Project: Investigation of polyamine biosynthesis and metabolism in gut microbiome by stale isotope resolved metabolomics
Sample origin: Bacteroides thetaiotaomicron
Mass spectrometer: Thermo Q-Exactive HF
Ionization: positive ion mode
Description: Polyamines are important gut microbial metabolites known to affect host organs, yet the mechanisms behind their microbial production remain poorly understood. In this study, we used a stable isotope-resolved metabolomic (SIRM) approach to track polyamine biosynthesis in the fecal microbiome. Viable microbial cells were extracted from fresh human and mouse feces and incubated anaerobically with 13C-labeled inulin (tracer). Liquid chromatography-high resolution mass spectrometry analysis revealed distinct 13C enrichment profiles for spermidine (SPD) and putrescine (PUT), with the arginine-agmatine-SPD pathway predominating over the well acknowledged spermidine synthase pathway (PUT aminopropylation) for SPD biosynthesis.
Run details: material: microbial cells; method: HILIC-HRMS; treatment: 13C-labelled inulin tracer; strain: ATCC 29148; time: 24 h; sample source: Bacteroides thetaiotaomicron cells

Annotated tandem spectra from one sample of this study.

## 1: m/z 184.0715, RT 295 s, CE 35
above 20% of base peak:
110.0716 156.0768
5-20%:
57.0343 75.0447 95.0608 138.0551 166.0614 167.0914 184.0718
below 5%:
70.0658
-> Fragment formulas: 156.0768 C6H10N3O2+, 110.0716 C5H8N3+, 75.0447 C3H7O2+, 57.0343 C3H5O+. Ion formula C7H10N3O3+; adduct and structure open. Class: Carboxylic acids and derivatives. Confidence 1.00.

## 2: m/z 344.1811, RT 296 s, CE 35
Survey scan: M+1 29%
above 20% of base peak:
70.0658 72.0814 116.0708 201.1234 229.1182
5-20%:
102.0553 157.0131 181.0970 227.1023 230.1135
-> Main product ions: 116.0708 C5H10NO2+, 70.0658 C4H8N+. Likely formula C15H25N3O6 ([M+H]+, ion C15H26N3O6+). Class: Carboxylic acids and derivatives. Confidence 0.98.
Possible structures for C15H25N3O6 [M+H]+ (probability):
  CC(C)C(NC(=O)C(N)C(C)C(=O)O)C(=O)N1CCCC1C(=O)O (in silico), p=0.07
  Glu-Val-Pro, CC(C)C(NC(=O)C(N)CCC(=O)O)C(=O)N1CCCC1C(=O)O, p=0.03
  something else, p=0.90

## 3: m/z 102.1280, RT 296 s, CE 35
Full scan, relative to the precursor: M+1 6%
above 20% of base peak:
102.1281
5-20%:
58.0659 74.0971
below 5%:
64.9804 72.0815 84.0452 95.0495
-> Assigned ions: 74.0971 C4H12N+, 72.0815 C4H10N+, 58.0659 C3H8N+. Likely formula C6H15N ([M+H]+, ion C6H16N+). Class: Organonitrogen compounds. Confidence 0.91.
Possible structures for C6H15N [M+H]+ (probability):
  Triethylamine, CCN(CC)CC, p=0.45
  something else, p=0.55

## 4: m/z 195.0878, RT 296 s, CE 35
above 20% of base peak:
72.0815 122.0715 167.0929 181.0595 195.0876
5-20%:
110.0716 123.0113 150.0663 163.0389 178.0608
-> Main product ions: 167.0929 C7H11N4O+, 150.0663 C7H8N3O+, 122.0715 C6H8N3+, 110.0716 C5H8N3+. Likely formula C8H10N4O2 ([M+H]+, ion C8H11N4O2+). Class: Carboxylic acids and derivatives. Confidence 0.92.
Possible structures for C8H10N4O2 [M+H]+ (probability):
  Cyclo(-Gly-His), O=C1CNC(=O)C(Cc2cnc[nH]2)N1, p=0.44
  something else, p=0.56

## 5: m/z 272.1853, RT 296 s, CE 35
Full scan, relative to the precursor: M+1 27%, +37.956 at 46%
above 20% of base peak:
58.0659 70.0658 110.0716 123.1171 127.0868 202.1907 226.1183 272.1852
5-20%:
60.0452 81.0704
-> Peaks explained: 123.1171 C9H15+, 58.0659 C3H8N+. Ion formula C14H26NO4+; adduct and structure open. Confidence 0.92.
Possible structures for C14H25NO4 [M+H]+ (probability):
  COC(=O)CCC(=O)OC1CC(C)(C)NC(C)(C)C1, p=0.14
  CC1(C)CC(OC(=O)CCCC(=O)O)CC(C)(C)N1, p=0.09
  something else, p=0.77

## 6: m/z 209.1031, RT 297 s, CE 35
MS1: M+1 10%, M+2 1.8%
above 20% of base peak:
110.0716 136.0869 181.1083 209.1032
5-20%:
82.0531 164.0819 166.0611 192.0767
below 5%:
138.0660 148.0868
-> Peaks explained: 181.1083 C8H13N4O+, 136.0869 C7H10N3+, 110.0716 C5H8N3+. Ion formula C9H13N4O2+; adduct and structure open. Class: Carboxylic acids and derivatives. Confidence 1.00.

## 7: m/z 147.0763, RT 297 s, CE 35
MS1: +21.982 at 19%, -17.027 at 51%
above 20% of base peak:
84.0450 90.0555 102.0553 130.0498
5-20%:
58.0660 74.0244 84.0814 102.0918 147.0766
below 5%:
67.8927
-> Fragment formulas: 102.0553 C4H8NO2+, 90.0555 C3H8NO2+, 84.0450 C4H6NO+. Ion formula C5H11N2O3+; adduct and structure open. Class: Carboxylic acids and derivatives. Confidence 1.00.

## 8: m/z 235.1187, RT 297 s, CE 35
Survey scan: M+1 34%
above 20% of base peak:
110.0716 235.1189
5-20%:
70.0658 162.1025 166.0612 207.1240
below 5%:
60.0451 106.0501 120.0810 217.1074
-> Characteristic ions: 110.0716 histidine immonium, 70.0658 pyrrolinium (proline/pyrrolidine immonium). [M+H]+ of C11H14N4O2. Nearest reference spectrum Cyclo(his-pro), C1(=O)NC(Cc2cnc[nH]2)C(=O)N2CCCC12; the fit is partial, so an isomer is as likely. Compound class: Organic acids and derivatives / Carboxylic acids and derivatives.

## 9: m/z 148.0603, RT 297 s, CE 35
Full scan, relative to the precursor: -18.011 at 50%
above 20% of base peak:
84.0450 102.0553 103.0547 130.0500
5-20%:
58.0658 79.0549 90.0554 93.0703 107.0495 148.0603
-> Assigned ions: 130.0500 C5H8NO3+, 102.0553 C4H8NO2+, 84.0450 C4H6NO+. Ion formula C5H10NO4+; adduct and structure open. Class: Carboxylic acids and derivatives. May be an in-source fragment. Confidence 1.00.

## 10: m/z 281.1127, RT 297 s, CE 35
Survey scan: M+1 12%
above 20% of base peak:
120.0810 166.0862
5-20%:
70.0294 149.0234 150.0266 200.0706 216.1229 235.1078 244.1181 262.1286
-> The precursor loses CH2O2 (formic acid (or H2O + CO)) to 235.1078. Characteristic ions: 120.0810 phenylalanine immonium. Tentative: Asp-Phe (C13H16N2O5, [M+H]+), c1ccccc1CC(N=C(O)C(N)CC(=O)O)C(=O)O, or a close isomer. Belongs to Carboxylic acids and derivatives.

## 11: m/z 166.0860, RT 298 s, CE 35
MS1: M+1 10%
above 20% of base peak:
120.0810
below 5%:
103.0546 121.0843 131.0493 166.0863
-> Neutral losses: CH2O2 (formic acid (or H2O + CO)) to 120.0810. Diagnostic: 120.0810 phenylalanine immonium. Putatively Phenylalanine (C9H11NO2, [M+H]+): NC(Cc1ccccc1)C(=O)O. (Organic acids and derivatives / Carboxylic acids and derivatives) Possibly an in-source product of 10.

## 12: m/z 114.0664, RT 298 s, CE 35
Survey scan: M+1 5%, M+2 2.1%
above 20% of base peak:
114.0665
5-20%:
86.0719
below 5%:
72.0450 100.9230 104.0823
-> Peaks explained: 86.0719 C3H8N3+, 72.0450 C3H6NO+. Ion formula C4H8N3O+; adduct and structure open. May be an in-source fragment. Confidence 1.00.

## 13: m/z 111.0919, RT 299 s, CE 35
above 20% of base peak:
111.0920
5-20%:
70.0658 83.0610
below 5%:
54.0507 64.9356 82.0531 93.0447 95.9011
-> Peaks explained: 83.0610 C4H7N2+, 70.0658 C4H8N+. Ion formula C6H11N2+; adduct and structure open. Confidence 1.00.

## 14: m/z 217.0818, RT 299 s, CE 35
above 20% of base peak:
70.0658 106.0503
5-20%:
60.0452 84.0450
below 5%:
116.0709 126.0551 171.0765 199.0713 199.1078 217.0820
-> Fragment formulas: 106.0503 C3H8NO3+, 84.0450 C4H6NO+, 70.0658 C4H8N+, 60.0452 C2H6NO+. Ion formula C8H13N2O5+; adduct and structure open. Class: Carboxylic acids and derivatives. Confidence 1.00.
Possible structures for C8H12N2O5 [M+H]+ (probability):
  O=C1CCC(C(=O)NC(CO)C(=O)O)N1, p=0.41
  something else, p=0.59

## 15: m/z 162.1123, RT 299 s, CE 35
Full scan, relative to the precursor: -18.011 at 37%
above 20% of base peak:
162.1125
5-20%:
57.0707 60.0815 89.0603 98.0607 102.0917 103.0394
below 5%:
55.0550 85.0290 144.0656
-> Assigned ions: 103.0394 C4H7O3+, 89.0603 C4H9O2+, 60.0815 C3H10N+. Ion formula C7H16NO3+; adduct and structure open. Class: Organonitrogen compounds. Confidence 1.00.

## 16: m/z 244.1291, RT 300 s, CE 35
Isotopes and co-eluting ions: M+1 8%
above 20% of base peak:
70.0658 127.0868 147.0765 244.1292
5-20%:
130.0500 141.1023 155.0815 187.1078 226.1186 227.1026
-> Assigned ions: 127.0868 C6H11N2O+, 70.0658 C4H8N+. Ion formula C10H18N3O4+; adduct and structure open. Confidence 1.00.

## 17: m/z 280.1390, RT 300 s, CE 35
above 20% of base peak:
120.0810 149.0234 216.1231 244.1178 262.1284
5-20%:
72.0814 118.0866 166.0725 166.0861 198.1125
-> Main product ions: 262.1284 C11H20NO6+, 216.1231 C10H18NO4+, 149.0234 C8H5O3+, 120.0810 C8H10N+. Likely formula C11H21NO7 ([M+H]+, ion C11H22NO7+). Class: Carboxylic acids and derivatives. Confidence 0.98.

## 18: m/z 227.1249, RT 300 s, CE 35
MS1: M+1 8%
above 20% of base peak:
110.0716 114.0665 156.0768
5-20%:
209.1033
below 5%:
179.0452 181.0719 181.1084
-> Fragment formulas: 156.0768 C6H10N3O2+, 114.0665 C4H8N3O+, 110.0716 C5H8N3+. Ion formula C8H15N6O2+; adduct and structure open. Confidence 0.99.

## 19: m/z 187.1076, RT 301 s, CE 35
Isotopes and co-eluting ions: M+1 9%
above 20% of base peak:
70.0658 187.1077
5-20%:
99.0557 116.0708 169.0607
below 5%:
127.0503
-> Main product ions: 116.0708 C5H10NO2+, 99.0557 C4H7N2O+, 70.0658 C4H8N+. Ion formula C8H15N2O3+; adduct and structure open. Class: Carboxylic acids and derivatives. May be an in-source fragment. Confidence 1.00.

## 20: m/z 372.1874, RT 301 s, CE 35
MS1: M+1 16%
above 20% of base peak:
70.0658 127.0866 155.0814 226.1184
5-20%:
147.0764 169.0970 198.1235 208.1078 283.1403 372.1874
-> Main product ions: 226.1184 C10H16N3O3+, 155.0814 C7H11N2O2+, 127.0866 C6H11N2O+, 70.0658 C4H8N+. Likely formula C15H25N5O6 ([M+H]+, ion C15H26N5O6+). Class: Polypeptides. Confidence 1.00.
Possible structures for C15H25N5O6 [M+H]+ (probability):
  CC(NC(=O)CNC(=O)C(C)NC(=O)C1CCCN1C(=O)CN)C(=O)O, p=0.47
  something else, p=0.53

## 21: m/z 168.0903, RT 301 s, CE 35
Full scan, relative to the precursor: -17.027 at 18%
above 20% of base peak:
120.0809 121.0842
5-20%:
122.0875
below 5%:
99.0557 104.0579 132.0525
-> No annotation.

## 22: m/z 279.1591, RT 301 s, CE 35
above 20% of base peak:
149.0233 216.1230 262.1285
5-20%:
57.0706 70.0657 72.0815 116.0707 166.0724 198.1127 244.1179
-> Ion formula C16H23O4+; adduct and structure open. Class: Benzene and substituted derivatives. Confidence 0.97.
Possible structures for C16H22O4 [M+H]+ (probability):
  Dibutyl phthalate, CCCCOC(=O)c1ccccc1C(=O)OCCCC, p=0.35
  Diisobutyl phthalate, CC(C)COC(=O)c1ccccc1C(=O)OCC(C)C, p=0.08
  MEHP, CCCCC(CC)COC(=O)c1ccccc1C(=O)O, p=0.04
  Octyl hydrogen phthalate, CCCCCCCCOC(=O)c1ccccc1C(=O)O, p=0.03
  something else, p=0.50

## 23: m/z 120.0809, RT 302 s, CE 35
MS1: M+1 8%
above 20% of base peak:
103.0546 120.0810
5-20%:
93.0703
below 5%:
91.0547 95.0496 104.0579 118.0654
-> Fragment formulas: 103.0546 C8H7+, 93.0703 C7H9+, 91.0547 C7H7+. Ion formula C8H10N+; adduct and structure open. May be an in-source fragment. Confidence 1.00.

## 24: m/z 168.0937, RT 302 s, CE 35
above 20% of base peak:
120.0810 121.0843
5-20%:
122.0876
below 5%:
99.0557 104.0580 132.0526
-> No annotation.

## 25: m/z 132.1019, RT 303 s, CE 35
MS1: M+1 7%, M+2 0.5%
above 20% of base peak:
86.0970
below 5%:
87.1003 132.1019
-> Ion formula C6H14NO2+; adduct and structure open. Class: Carboxylic acids and derivatives. May be an in-source fragment. Confidence 1.00.

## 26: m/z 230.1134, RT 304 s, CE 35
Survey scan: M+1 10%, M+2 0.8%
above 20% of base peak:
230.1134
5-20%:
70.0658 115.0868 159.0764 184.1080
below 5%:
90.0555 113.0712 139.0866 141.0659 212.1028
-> Fragment formulas: 212.1028 C9H14N3O3+, 184.1080 C8H14N3O2+, 159.0764 C6H11N2O3+, 141.0659 C6H9N2O2+, 115.0868 C5H11N2O+, 70.0658 C4H8N+. Ion formula C9H16N3O4+; adduct and structure open. Class: Carboxylic acids and derivatives. Confidence 0.99.

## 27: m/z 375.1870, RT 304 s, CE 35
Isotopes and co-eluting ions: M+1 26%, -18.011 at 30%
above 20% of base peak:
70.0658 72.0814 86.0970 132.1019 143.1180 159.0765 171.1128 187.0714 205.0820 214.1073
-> Main product ions: 214.1073 C10H16NO4+, 205.0820 C7H13N2O5+, 72.0814 C4H10N+. Likely formula C15H26N4O7 ([M+H]+, ion C15H27N4O7+). Confidence 0.98.

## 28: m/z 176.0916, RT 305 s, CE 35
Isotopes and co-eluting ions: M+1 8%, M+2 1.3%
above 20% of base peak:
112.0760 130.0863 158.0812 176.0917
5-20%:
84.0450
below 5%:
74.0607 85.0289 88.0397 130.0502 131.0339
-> The precursor loses H2O (water) to 158.0812, CH2O2 (formic acid (or H2O + CO)) to 130.0863. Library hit: C(=O)(O)C(CCC(=O)O)NCC; C7H13NO4; [M+H]+.

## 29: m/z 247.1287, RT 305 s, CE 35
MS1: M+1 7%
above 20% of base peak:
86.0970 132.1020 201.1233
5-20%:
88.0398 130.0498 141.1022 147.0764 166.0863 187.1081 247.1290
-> Fragments: 201.1233 C9H17N2O3+, 132.1020 C6H14NO2+, 86.0970 C5H12N+. Likely formula C10H18N2O5 ([M+H]+, ion C10H19N2O5+). Confidence 0.93.
Possible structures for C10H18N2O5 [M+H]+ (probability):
  beta-Aspartylleucine, CC(C)CC(NC(=O)CC(N)C(=O)O)C(=O)O, p=0.43
  Asp-Ile, CCC(C)C(NC(=O)C(N)CC(=O)O)C(=O)O, p=0.03
  something else, p=0.54

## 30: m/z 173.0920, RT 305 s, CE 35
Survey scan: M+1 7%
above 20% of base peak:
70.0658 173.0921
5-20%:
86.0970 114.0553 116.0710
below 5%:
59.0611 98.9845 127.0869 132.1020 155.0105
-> Main product ions: 116.0710 C5H10NO2+, 114.0553 C5H8NO2+, 86.0970 C5H12N+, 70.0658 C4H8N+. Ion formula C7H13N2O3+; adduct and structure open. Class: Carboxylic acids and derivatives. Confidence 1.00.

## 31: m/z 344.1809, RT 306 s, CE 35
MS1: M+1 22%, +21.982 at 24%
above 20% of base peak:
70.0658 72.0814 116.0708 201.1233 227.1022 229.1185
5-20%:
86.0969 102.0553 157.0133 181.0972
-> Fragments: 201.1233 C9H17N2O3+, 116.0708 C5H10NO2+, 70.0658 C4H8N+. Likely formula C15H25N3O6 ([M+H]+, ion C15H26N3O6+). Class: Carboxylic acids and derivatives. Confidence 0.96.
Possible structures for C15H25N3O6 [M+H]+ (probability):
  Val-Glu-Pro, CC(C)C(N)C(=O)NC(CCC(=O)O)C(=O)N1CCCC1C(=O)O, p=0.28
  Glu-Val-Pro, CC(C)C(NC(=O)C(N)CCC(=O)O)C(=O)N1CCCC1C(=O)O, p=0.11
  something else, p=0.61

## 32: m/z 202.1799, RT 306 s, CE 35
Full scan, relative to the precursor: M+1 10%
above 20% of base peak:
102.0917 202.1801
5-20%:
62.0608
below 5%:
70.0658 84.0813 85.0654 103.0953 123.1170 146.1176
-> Fragment formulas: 123.1170 C9H15+, 102.0917 C5H12NO+, 62.0608 C2H8NO+. Level 2: 4-Hydroxy-1-(2-hydroxyethyl)-2,2,6,6-tetramethylpiperidine | C11H23NO2 | [M+H]+ | CC1(C)CC(O)CC(C)(C)N1CCO

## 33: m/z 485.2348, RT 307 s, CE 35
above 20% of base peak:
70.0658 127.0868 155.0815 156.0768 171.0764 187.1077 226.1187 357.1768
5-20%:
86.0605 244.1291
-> Peaks explained: 187.1077 C8H15N2O3+, 70.0658 C4H8N+. Likely formula C20H32N6O8 ([M+H]+, ion C20H33N6O8+). Class: Polypeptides. Confidence 0.94.

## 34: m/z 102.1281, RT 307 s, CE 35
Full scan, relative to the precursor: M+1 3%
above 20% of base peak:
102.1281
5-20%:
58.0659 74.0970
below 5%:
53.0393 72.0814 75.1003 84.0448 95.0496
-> Fragments: 74.0970 C4H12N+, 72.0814 C4H10N+, 58.0659 C3H8N+. Likely formula C6H15N ([M+H]+, ion C6H16N+). Class: Organonitrogen compounds. Confidence 0.91.
Possible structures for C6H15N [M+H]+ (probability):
  Triethylamine, CCN(CC)CC, p=0.44
  something else, p=0.56

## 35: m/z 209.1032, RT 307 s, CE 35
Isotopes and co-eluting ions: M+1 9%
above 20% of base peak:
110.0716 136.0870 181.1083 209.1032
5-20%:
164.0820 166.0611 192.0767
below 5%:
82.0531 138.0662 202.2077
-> Peaks explained: 181.1083 C8H13N4O+, 136.0870 C7H10N3+, 110.0716 C5H8N3+. Ion formula C9H13N4O2+; adduct and structure open. Class: Carboxylic acids and derivatives. Confidence 1.00.

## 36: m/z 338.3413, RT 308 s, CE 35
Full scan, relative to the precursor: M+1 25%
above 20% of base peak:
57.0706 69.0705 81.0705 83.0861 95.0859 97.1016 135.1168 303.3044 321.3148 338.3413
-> Fragments: 135.1168 C10H15+, 97.1016 C7H13+, 95.0859 C7H11+, 83.0861 C6H11+, 69.0705 C5H9+, 57.0706 C4H9+. Ion formula C22H44NO+; adduct and structure open. Class: Fatty Acyls. May be an in-source fragment. Confidence 1.00.

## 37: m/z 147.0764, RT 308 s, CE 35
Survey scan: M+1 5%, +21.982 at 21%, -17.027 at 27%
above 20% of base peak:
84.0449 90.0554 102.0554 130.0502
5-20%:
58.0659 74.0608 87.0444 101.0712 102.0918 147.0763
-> Main product ions: 102.0554 C4H8NO2+, 90.0554 C3H8NO2+, 84.0449 C4H6NO+. Likely formula C5H10N2O3 ([M+H]+, ion C5H11N2O3+). Class: Carboxylic acids and derivatives. Confidence 0.94.
Possible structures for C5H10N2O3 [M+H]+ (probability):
  Glycyl-Alanine, CC(NC(=O)CN)C(=O)O, p=0.07
  Glutamine, NC(=O)CCC(N)C(=O)O, p=0.05
  something else, p=0.88

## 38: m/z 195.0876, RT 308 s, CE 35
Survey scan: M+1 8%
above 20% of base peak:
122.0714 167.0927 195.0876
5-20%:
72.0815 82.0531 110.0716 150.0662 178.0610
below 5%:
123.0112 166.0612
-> Assigned ions: 167.0927 C7H11N4O+, 122.0714 C6H8N3+. Ion formula C8H11N4O2+; adduct and structure open. Class: Carboxylic acids and derivatives. May be an in-source fragment. Confidence 1.00.
